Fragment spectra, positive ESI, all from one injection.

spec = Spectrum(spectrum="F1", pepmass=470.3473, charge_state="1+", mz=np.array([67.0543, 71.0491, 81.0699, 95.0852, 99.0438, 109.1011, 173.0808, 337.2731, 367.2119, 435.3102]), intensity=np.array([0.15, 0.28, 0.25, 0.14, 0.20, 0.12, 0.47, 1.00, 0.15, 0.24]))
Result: Composition C26H48NO6+; not identified further. Confidence 0.99. Energy setting: 27.5.

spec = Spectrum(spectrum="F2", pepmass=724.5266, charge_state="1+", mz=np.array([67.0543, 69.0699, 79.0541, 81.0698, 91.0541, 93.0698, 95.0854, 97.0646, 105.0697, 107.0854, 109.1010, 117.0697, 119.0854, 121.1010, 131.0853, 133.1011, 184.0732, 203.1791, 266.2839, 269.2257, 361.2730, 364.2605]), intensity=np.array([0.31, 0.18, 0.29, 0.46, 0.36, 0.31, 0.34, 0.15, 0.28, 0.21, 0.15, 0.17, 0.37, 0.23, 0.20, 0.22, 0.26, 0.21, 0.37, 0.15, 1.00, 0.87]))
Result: Composition C41H75NO7P+; not identified further. Likely class: Glycerophospholipids. Confidence 1.00. Energy setting: 27.5.

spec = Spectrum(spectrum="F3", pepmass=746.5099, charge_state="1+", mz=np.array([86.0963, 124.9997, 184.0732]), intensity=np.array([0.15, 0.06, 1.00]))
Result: Composition C41H74NNaO7P+; not identified further. This ion alone may not settle the call. Confidence 0.97. Energy setting: 27.5.

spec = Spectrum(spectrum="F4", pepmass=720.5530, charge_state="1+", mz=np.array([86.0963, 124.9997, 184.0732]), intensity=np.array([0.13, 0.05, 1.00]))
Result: PC 31:0, C39H78NO8P, [M+H]+; phosphatidylcholine by its class-specific fragments. Energy setting: 27.5.

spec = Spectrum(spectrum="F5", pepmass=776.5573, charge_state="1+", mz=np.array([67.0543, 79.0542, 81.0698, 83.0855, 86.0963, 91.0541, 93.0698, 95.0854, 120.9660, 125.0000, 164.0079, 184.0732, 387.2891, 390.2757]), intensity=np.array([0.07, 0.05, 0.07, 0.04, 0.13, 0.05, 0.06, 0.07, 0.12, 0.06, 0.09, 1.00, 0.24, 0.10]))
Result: Precursor ion composition C45H79NO7P+; no structure assigned. Energy setting: 27.5.

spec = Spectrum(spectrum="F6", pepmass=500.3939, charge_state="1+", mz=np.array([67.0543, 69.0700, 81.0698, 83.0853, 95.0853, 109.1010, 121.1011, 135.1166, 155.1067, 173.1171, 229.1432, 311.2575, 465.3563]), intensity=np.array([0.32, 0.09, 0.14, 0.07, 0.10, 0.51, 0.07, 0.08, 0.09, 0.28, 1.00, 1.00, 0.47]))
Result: Composition C28H54NO6+; not identified further. Likely class: Glycerolipids. Confidence 0.97. Energy setting: 27.5.

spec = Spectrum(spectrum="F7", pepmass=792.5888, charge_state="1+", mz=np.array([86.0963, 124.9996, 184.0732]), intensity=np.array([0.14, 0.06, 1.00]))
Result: Lipid: PC O-38:6 (C46H82NO7P, [M+H]+). Only the total of carbons and double bonds is known. Energy setting: 27.5.

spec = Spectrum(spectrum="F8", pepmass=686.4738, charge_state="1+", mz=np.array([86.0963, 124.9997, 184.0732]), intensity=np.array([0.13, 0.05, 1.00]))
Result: Formula only (level 4): ion C37H69NO8P+; adduct uncertain. Energy setting: 27.5.

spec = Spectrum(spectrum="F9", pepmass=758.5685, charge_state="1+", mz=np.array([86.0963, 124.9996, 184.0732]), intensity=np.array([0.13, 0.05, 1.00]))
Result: Fragments are those of a phosphatidylcholine. Mass fits PC 34:2, C42H80NO8P, as [M+H]+. Only the total of carbons and double bonds is known. Energy setting: 27.5.

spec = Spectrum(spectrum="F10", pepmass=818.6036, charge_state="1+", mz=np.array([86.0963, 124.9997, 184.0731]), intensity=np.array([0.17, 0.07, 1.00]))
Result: Level 3: PC O-40:7 | C48H84NO7P | [M+H]+. Only the total of carbons and double bonds is known. Energy setting: 27.5.

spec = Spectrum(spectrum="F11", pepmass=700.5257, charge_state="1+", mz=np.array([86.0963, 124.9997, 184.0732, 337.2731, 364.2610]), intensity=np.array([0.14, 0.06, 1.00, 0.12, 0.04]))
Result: Composition C39H75NO7P+; not identified further. Likely class: Glycerophospholipids. Confidence 1.00. Energy setting: 27.5.

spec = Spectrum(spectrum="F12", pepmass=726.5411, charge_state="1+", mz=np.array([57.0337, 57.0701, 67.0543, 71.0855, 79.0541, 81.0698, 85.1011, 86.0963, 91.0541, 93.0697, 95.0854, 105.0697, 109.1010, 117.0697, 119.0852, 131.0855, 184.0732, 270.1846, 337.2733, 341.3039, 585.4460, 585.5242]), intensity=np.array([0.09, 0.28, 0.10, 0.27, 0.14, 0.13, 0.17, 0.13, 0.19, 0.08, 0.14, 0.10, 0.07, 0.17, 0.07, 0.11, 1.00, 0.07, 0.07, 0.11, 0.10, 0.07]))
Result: Formula only (level 4): ion C41H77NO7P+; adduct uncertain. Energy setting: 27.5.
